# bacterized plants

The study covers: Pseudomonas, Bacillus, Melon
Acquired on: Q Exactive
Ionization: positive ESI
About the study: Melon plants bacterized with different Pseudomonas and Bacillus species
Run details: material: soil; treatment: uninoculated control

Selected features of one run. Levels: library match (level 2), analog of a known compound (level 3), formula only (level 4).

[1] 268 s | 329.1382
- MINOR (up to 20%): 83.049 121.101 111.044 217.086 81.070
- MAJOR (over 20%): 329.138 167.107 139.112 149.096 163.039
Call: The ion is C19H21O5+. Likely class: Coumarins and derivatives. Confidence 1.00.
Peak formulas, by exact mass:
81.070 = C6H9+
83.049 = C5H7O+
111.044 = C6H7O2+
121.101 = C9H13+
139.112 = C9H15O+
149.096 = C10H13O+
163.039 = C9H7O3+
167.107 = C10H15O2+
217.086 = C13H13O3+
329.138 = C19H21O5+ (precursor)

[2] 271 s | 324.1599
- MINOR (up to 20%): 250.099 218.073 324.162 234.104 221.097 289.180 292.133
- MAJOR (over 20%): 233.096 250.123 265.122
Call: Ion C20H22NO3+, likely [M+H]+ of C20H21NO3; structure open. Confidence 0.96.
Peak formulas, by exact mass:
218.073 = C16H10O+•
221.097 = C16H13O+
233.096 = C17H13O+
250.099 = C17H14O2+•
250.123 = C17H16NO+
265.122 = C18H17O2+
292.133 = C19H18NO2+
324.162 = C20H22NO3+ (precursor)
Possible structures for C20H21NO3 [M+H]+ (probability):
N-Acetylnornuciferine, COc1cc2c3c(c1OC)-c1ccccc1CC3N(C(C)=O)CC2, p=0.36
N-[2-(3,4-dimethoxyphenanthren-1-yl)ethyl]acetamide, COc1cc(CCNC(C)=O)c2ccc3ccccc3c2c1OC, p=0.04
something else, p=0.60

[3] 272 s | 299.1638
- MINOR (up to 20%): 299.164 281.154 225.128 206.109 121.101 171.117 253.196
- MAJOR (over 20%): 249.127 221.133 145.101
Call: The ion is C19H23O3+. Confidence 0.99.
Peak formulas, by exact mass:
121.101 = C9H13+
145.101 = C11H13+
171.117 = C13H15+
221.133 = C17H17+
225.128 = C16H17O+
249.127 = C18H17O+
281.154 = C19H21O2+
299.164 = C19H23O3+ (precursor)

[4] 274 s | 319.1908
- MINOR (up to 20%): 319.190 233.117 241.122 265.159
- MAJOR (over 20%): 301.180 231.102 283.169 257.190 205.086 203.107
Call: Ion C19H27O4+, likely [M+H]+ of C19H26O4; structure open. Confidence 0.96.
Peak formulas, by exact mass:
203.107 = C13H15O2+
205.086 = C12H13O3+
231.102 = C14H15O3+
233.117 = C14H17O3+
241.122 = C16H17O2+
257.190 = C18H25O+
265.159 = C19H21O+
283.169 = C19H23O2+
301.180 = C19H25O3+
319.190 = C19H27O4+ (precursor)

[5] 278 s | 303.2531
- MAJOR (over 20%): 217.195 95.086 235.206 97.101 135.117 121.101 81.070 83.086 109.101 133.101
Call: Ion C17H35O4+, likely [M+H]+ of C17H34O4; structure open. Confidence 0.99.
Peak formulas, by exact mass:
81.070 = C6H9+
83.086 = C6H11+
95.086 = C7H11+
97.101 = C7H13+
109.101 = C8H13+
121.101 = C9H13+
133.101 = C10H13+
135.117 = C10H15+
217.195 = C16H25+
235.206 = C16H27O+
Possible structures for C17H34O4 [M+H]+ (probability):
methyl 10,16-dihydroxyhexadecanoate, COC(=O)CCCCCCCCC(O)CCCCCCO, p=0.28
methyl 9,16-dihydroxyhexadecanoate, COC(=O)CCCCCCCC(O)CCCCCCCO, p=0.14
methyl 7,16-dihydroxyhexadecanoate, COC(=O)CCCCCC(O)CCCCCCCCCO, p=0.04
methyl 8,16-dihydroxyhexadecanoate, COC(=O)CCCCCCC(O)CCCCCCCCO, p=0.03
something else, p=0.51

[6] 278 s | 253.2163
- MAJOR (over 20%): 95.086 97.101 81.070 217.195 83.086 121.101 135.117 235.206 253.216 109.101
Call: The ion is C16H29O2+. Likely class: Fatty Acyls. Confidence 1.00.
Peak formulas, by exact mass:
81.070 = C6H9+
83.086 = C6H11+
95.086 = C7H11+
97.101 = C7H13+
109.101 = C8H13+
121.101 = C9H13+
135.117 = C10H15+
217.195 = C16H25+
235.206 = C16H27O+
253.216 = C16H29O2+ (precursor)

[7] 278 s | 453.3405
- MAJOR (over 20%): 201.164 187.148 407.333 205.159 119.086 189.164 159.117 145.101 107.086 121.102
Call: The ion is C30H45O3+. Confidence 1.00.
Peak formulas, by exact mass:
107.086 = C8H11+
119.086 = C9H11+
121.102 = C9H13+
145.101 = C11H13+
159.117 = C12H15+
187.148 = C14H19+
189.164 = C14H21+
201.164 = C15H21+
205.159 = C14H21O+
407.333 = C29H43O+

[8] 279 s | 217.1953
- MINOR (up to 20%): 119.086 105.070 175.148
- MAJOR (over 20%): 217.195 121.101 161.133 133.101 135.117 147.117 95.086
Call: The ion is C16H25+. Confidence 1.00.
Peak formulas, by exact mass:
95.086 = C7H11+
105.070 = C8H9+
119.086 = C9H11+
121.101 = C9H13+
133.101 = C10H13+
135.117 = C10H15+
147.117 = C11H15+
161.133 = C12H17+
175.148 = C13H19+
217.195 = C16H25+ (precursor)

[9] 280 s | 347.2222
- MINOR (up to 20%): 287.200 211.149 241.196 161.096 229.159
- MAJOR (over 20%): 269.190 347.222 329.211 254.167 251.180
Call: Ion C21H31O4+, likely [M+H]+ of C21H30O4; structure open. Confidence 0.96.
Peak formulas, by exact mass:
161.096 = C11H13O+
211.149 = C16H19+
229.159 = C16H21O+
241.196 = C18H25+
251.180 = C19H23+
254.167 = C18H22O+•
269.190 = C19H25O+
287.200 = C19H27O2+
329.211 = C21H29O3+
347.222 = C21H31O4+ (precursor)

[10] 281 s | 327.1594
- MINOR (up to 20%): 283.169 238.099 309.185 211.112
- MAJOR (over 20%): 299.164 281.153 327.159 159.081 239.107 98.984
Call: The ion is C20H23O4+. Confidence 1.00.
Peak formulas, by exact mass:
159.081 = C11H11O+
211.112 = C15H15O+
238.099 = C16H14O2+•
239.107 = C16H15O2+
281.153 = C19H21O2+
283.169 = C19H23O2+
299.164 = C19H23O3+
327.159 = C20H23O4+ (precursor)

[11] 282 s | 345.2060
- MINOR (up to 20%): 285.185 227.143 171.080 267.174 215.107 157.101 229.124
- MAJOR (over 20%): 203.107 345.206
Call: Ion C21H29O4+, likely [M+H]+ of C21H28O4; structure open. Likely class: Prenol lipids. Confidence 0.99.
Peak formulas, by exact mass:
171.080 = C12H11O+
203.107 = C13H15O2+
227.143 = C16H19O+
267.174 = C19H23O+
285.185 = C19H25O2+
345.206 = C21H29O4+ (precursor)
Possible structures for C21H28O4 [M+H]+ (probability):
Methyl 15-hydroxy-7-oxodehydroabietate, COC(=O)C1(C)CCCC2(C)c3ccc(C(C)(C)O)cc3C(=O)CC12, p=0.38
COC(=O)C1(C)CCCC2(C)c3cc(OC)c(C(C)=O)cc3CCC12, p=0.27
COC(=O)C1(C)CCCC2(C)c3cc(O)c(C(C)C)cc3C(=O)CC12, p=0.05
something else, p=0.30

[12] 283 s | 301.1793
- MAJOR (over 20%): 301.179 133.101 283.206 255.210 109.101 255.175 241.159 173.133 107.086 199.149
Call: The ion is C19H25O3+. Confidence 1.00.
Peak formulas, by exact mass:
107.086 = C8H11+
109.101 = C8H13+
133.101 = C10H13+
173.133 = C13H17+
199.149 = C15H19+
241.159 = C17H21O+
255.175 = C18H23O+
301.179 = C19H25O3+ (precursor)

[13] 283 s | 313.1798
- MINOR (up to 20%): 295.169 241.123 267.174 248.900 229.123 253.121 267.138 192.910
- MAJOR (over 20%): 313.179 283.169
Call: The ion is C20H25O3+. Confidence 1.00.
Peak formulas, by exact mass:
229.123 = C15H17O2+
241.123 = C16H17O2+
253.121 = C17H17O2+
267.138 = C18H19O2+
267.174 = C19H23O+
283.169 = C19H23O2+
295.169 = C20H23O2+
313.179 = C20H25O3+ (precursor)

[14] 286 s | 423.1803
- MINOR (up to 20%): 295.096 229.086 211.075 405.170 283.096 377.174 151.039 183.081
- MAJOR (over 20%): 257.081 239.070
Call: The ion is C25H27O6+. Confidence 0.92.
Peak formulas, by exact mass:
151.039 = C8H7O3+
183.081 = C13H11O+
211.075 = C14H11O2+
229.086 = C14H13O3+
239.070 = C15H11O3+
257.081 = C15H13O4+
283.096 = C17H15O4+
295.096 = C18H15O4+
377.174 = C24H25O4+
405.170 = C25H25O5+

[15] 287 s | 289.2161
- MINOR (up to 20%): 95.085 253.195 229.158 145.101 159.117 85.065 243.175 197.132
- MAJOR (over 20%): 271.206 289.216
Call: The ion is C19H29O2+. Confidence 1.00.
Peak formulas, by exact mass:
85.065 = C5H9O+
95.085 = C7H11+
145.101 = C11H13+
159.117 = C12H15+
229.158 = C16H21O+
243.175 = C17H23O+
253.195 = C19H25+
271.206 = C19H27O+
289.216 = C19H29O2+ (precursor)

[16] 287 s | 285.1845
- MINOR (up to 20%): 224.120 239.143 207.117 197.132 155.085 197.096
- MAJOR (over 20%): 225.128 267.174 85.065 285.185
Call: The ion is C19H25O2+. Confidence 1.00.
Peak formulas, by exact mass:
85.065 = C5H9O+
155.085 = C12H11+
197.096 = C14H13O+
197.132 = C15H17+
207.117 = C16H15+
224.120 = C16H16O+•
225.128 = C16H17O+
239.143 = C17H19O+
267.174 = C19H23O+
285.185 = C19H25O2+ (precursor)

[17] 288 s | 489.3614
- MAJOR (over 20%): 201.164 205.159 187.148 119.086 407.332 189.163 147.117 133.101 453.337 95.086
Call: Level 3: C30H48O5 | [M+H]+ | euscaphic acid or isomer | CC1CCC2(C(=O)O)CCC3(C)C(=CCC4C5(C)CC(O)C(O)C(C)(C)C5CCC43C)C2C1(C)O Could also be arjunic acid (CC1(C)CCC2(C(=O)O)CCC3(C)C(=CCC4C5(C)CC(O)C(O)C(C)(C)C5CCC43C)C2C1O).
Peak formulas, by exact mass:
119.086 = C9H11+
133.101 = C10H13+
147.117 = C11H15+
187.148 = C14H19+
189.163 = C14H21+
201.164 = C15H21+
205.159 = C14H21O+
407.332 = C29H43O+
453.337 = C30H45O3+

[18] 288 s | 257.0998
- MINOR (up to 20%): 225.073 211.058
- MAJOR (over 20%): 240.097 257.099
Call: Ion C16H17OS+, likely [M+H]+ of C16H16OS; structure open. Confidence 0.90.
Peak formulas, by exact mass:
225.073 = C15H13S+
240.097 = C16H16S+•
257.099 = C16H17OS+ (precursor)
Possible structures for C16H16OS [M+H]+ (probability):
3-ethyl-8-methyl-6H-benzo[c]thiochromene 5-oxide, CCc1ccc2c(c1)S(=O)Cc1cc(C)ccc1-2, p=0.04
2,9,9-trimethylthioxanthene 10-oxide, Cc1ccc2c(c1)C(C)(C)c1ccccc1S2=O, p=0.03
CCc1ccc2c(c1)S(=O)c1cc(CC)ccc1-2 (in silico), p=0.03
something else, p=0.90

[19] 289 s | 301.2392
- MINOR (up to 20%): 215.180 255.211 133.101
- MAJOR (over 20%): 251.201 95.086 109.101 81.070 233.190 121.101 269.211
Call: Ion C17H33O4+, likely [M+H]+ of C17H32O4; structure open. Likely class: Fatty Acyls. Confidence 0.99.
Peak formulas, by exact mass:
81.070 = C6H9+
95.086 = C7H11+
109.101 = C8H13+
121.101 = C9H13+
133.101 = C10H13+
215.180 = C16H23+
233.190 = C16H25O+
251.201 = C16H27O2+
269.211 = C16H29O3+
Possible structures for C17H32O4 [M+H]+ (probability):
methyl 16-hydroxy-9-oxohexadecanoate, COC(=O)CCCCCCCC(=O)CCCCCCCO, p=0.32
16-methoxy-16-oxohexadecanoic acid, COC(=O)CCCCCCCCCCCCCCC(=O)O, p=0.03
methyl 16-hydroxy-8-oxohexadecanoate, COC(=O)CCCCCCC(=O)CCCCCCCCO, p=0.03
something else, p=0.62

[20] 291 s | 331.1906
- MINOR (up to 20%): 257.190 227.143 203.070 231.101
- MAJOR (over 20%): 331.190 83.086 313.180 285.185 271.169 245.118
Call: The ion is C20H27O4+. Confidence 1.00.
Peak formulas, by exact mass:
83.086 = C6H11+
203.070 = C12H11O3+
227.143 = C16H19O+
231.101 = C14H15O3+
245.118 = C15H17O3+
257.190 = C18H25O+
271.169 = C18H23O2+
285.185 = C19H25O2+
313.180 = C20H25O3+
331.190 = C20H27O4+ (precursor)

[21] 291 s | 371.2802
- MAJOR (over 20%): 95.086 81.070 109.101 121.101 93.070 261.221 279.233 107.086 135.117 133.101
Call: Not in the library, but it fragments like MG 18:3 offset by +18.0106 = +H2O. (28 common, 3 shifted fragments) That gives C21H39O5+. Probably water added: a hydrated form, or a less dehydrated ion of the same compound; the site is not known. The scaffold is a hypothesis.
Peak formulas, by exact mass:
81.070 = C6H9+
93.070 = C7H9+
95.086 = C7H11+
107.086 = C8H11+
109.101 = C8H13+
121.101 = C9H13+
133.101 = C10H13+
135.117 = C10H15+
261.221 = C18H29O+
279.233 = C18H31O2+

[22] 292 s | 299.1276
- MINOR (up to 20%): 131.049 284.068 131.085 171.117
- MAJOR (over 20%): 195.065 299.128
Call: C18H19O4+ fits the precursor and fragments; [M+H]+ of C18H18O4. Structure not assigned.
Peak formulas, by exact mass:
131.049 = C9H7O+
195.065 = C10H11O4+
299.128 = C18H19O4+ (precursor)

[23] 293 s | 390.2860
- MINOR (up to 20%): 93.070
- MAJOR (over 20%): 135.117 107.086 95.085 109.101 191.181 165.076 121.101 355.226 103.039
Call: Ion C20H40NO6+, likely [M+NH4]+ of C20H36O6; structure open. Confidence 0.95.
Peak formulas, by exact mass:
93.070 = C7H9+
95.085 = C7H11+
103.039 = C4H7O3+
107.086 = C8H11+
109.101 = C8H13+
121.101 = C9H13+
135.117 = C10H15+
165.076 = C6H13O5+
191.181 = C14H23+

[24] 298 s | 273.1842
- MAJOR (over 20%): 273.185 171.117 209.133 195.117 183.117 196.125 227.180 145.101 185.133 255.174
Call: The ion is C18H25O2+. Confidence 0.98.
Peak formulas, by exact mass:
145.101 = C11H13+
171.117 = C13H15+
183.117 = C14H15+
185.133 = C14H17+
195.117 = C15H15+
196.125 = C15H16+•
209.133 = C16H17+
227.180 = C17H23+
255.174 = C18H23O+
273.185 = C18H25O2+ (precursor)

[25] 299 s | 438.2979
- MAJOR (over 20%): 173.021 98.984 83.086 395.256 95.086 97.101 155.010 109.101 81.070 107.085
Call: The ion is C21H45NO6P+. Likely class: Glycerophospholipids. Confidence 1.00.
Peak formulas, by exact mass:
81.070 = C6H9+
83.086 = C6H11+
95.086 = C7H11+
97.101 = C7H13+
98.984 = H4O4P+
107.085 = C8H11+
109.101 = C8H13+
155.010 = C3H8O5P+
173.021 = C3H10O6P+
395.256 = C19H40O6P+

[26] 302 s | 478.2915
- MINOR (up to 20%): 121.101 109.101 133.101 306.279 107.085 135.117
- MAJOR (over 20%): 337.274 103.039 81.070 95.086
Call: Lipid: LPE 18:2 (C23H44NO7P, [M+H]+). The chain is known only by its carbons and double bonds.
Peak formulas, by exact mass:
81.070 = C6H9+
95.086 = C7H11+
103.039 = C4H7O3+
107.085 = C8H11+
109.101 = C8H13+
121.101 = C9H13+
133.101 = C10H13+
135.117 = C10H15+
306.279 = C20H36NO+
337.274 = C21H37O3+

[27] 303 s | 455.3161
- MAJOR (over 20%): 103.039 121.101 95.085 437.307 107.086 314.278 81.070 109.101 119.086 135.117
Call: The ion is C29H43O4+. Confidence 0.99.
Peak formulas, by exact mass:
81.070 = C6H9+
95.085 = C7H11+
103.039 = C4H7O3+
107.086 = C8H11+
109.101 = C8H13+
119.086 = C9H11+
121.101 = C9H13+
135.117 = C10H15+
437.307 = C29H41O3+

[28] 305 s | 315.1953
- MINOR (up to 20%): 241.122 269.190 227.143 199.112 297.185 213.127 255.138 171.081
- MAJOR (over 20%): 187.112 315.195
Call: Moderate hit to 1,4a-dimethyl-9-oxo-7-propan-2-yl-3,4,10,10a-tetrahydro-2H-phenanthrene-1-carboxylic acid, c12cc(C(C)C)ccc1C1(C)CCCC(C)(C(=O)O)C1CC2=O; C20H26O3 as [M+H]+. The formula is firmer than the structure.
Peak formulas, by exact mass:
171.081 = C12H11O+
187.112 = C13H15O+
199.112 = C14H15O+
213.127 = C15H17O+
227.143 = C16H19O+
269.190 = C19H25O+
315.195 = C20H27O3+ (precursor)

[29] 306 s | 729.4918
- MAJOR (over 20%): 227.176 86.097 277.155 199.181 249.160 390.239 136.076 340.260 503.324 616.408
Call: Ion C39H65N6O7+, likely [M+H]+ of C39H64N6O7; structure open. Confidence 0.98.
Peak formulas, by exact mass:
86.097 = C5H12N+
136.076 = C8H10NO+
199.181 = C11H23N2O+
227.176 = C12H23N2O2+
249.160 = C14H21N2O2+
277.155 = C15H21N2O3+
340.260 = C18H34N3O3+
390.239 = C21H32N3O4+
503.324 = C27H43N4O5+

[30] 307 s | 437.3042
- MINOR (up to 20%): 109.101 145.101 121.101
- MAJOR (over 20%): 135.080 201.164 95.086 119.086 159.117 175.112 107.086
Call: The ion is C29H41O3+. Confidence 0.98.
Peak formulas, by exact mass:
95.086 = C7H11+
107.086 = C8H11+
109.101 = C8H13+
119.086 = C9H11+
121.101 = C9H13+
135.080 = C9H11O+
145.101 = C11H13+
159.117 = C12H15+
175.112 = C12H15O+
201.164 = C15H21+

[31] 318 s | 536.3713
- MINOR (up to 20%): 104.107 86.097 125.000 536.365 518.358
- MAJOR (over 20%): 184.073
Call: Lipid: LPC 19:1 (C27H54NO7P, [M+H]+). Double-bond position and branching are not determined.
Peak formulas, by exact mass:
86.097 = C5H12N+
104.107 = C5H14NO+
125.000 = C2H6O4P+
184.073 = C5H15NO4P+

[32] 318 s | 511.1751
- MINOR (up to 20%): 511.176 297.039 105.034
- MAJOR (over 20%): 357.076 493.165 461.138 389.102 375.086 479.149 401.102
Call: Ion C31H27O7+, likely [M+H]+ of C31H26O7; structure open. Confidence 0.93.
Peak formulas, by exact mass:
105.034 = C7H5O+
297.039 = C16H9O6+
357.076 = C22H13O5+
375.086 = C22H15O6+
389.102 = C23H17O6+
401.102 = C24H17O6+
461.138 = C30H21O5+
479.149 = C30H23O6+
493.165 = C31H25O6+
511.176 = C31H27O7+ (precursor)

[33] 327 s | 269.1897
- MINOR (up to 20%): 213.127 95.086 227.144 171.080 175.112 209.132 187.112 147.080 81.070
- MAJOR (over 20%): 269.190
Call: The ion is C19H25O+. Confidence 1.00.
Peak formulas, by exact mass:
81.070 = C6H9+
95.086 = C7H11+
147.080 = C10H11O+
171.080 = C12H11O+
175.112 = C12H15O+
187.112 = C13H15O+
209.132 = C16H17+
213.127 = C15H17O+
227.144 = C16H19O+
269.190 = C19H25O+ (precursor)

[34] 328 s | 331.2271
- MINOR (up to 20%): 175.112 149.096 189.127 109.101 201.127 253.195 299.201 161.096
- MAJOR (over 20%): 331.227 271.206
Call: Ion C21H31O3+, likely [M+H]+ of C21H30O3; structure open. Confidence 0.96.
Peak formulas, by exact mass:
109.101 = C8H13+
149.096 = C10H13O+
161.096 = C11H13O+
175.112 = C12H15O+
189.127 = C13H17O+
201.127 = C14H17O+
253.195 = C19H25+
271.206 = C19H27O+
299.201 = C20H27O2+
331.227 = C21H31O3+ (precursor)
Possible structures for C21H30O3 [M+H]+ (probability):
COC(=O)C1(C)CCCC2(C)C3CC4C(=O)CC3(C=C4C)CCC12, p=0.08
COC(=O)C1(C)CCCC2(C)C1CCC1=CC(=O)C3(C)CCC12C3, p=0.08
C=CC1(C)CCC2=C(CCC3C(C)(C(=O)OC)CCCC23C)C1=O, p=0.07
something else, p=0.77

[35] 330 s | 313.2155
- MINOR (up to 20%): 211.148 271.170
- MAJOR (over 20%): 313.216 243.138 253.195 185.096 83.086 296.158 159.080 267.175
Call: The ion is C21H29O2+. Confidence 1.00.
Peak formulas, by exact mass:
83.086 = C6H11+
159.080 = C11H11O+
185.096 = C13H13O+
211.148 = C16H19+
243.138 = C16H19O2+
253.195 = C19H25+
267.175 = C19H23O+
271.170 = C18H23O2+
313.216 = C21H29O2+ (precursor)
Possible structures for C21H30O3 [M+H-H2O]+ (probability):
Dehydroepiandrosterone acetate, CC(=O)OC1CCC2(C)C(=CCC3C4CCC(=O)C4(C)CCC32)C1, p=0.39
something else, p=0.61

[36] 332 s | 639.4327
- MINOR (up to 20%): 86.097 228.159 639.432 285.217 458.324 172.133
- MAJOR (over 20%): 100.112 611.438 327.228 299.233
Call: Ion C33H59N4O8+, likely [M+H]+ of C33H58N4O8; structure open. Likely class: Peptidomimetics. Confidence 1.00.
Peak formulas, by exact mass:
86.097 = C5H12N+
100.112 = C6H14N+
172.133 = C9H18NO2+
228.159 = C12H22NO3+
285.217 = C15H29N2O3+
299.233 = C16H31N2O3+
327.228 = C17H31N2O4+
611.438 = C32H59N4O7+
639.432 = C33H59N4O8+ (precursor)
Possible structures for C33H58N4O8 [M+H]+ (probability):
Sporidesmolide-I, CC(C)CC1N=C(O)C(C(C)C)N=C(O)C(C(C)C)OC(=O)C(CC(C)C)N(C)C(=O)C(C(C)C)N=C(O)C(C(C)C)OC1=O, p=0.30
CC(C)CC1NC(=O)C(C(C)C)NC(=O)CC(C)COC(=O)C(CC(C)C)N(C)C(=O)C(C(C)C)NC(=O)C(C(C)C)OC1=O, p=0.15
something else, p=0.55

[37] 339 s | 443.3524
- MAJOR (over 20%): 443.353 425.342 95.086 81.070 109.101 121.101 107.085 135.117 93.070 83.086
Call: Ion C29H47O3+, likely [M+H]+ of C29H46O3; structure open. Confidence 0.77.
Peak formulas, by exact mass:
81.070 = C6H9+
83.086 = C6H11+
93.070 = C7H9+
95.086 = C7H11+
107.085 = C8H11+
109.101 = C8H13+
121.101 = C9H13+
135.117 = C10H15+
425.342 = C29H45O2+
443.353 = C29H47O3+ (precursor)

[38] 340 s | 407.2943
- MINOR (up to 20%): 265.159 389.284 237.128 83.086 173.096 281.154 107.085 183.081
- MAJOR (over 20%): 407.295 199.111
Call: The ion is C28H39O2+. Confidence 0.97.
Peak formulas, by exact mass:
83.086 = C6H11+
107.085 = C8H11+
173.096 = C12H13O+
183.081 = C13H11O+
199.111 = C14H15O+
237.128 = C17H17O+
265.159 = C19H21O+
281.154 = C19H21O2+
389.284 = C28H37O+
407.295 = C28H39O2+ (precursor)
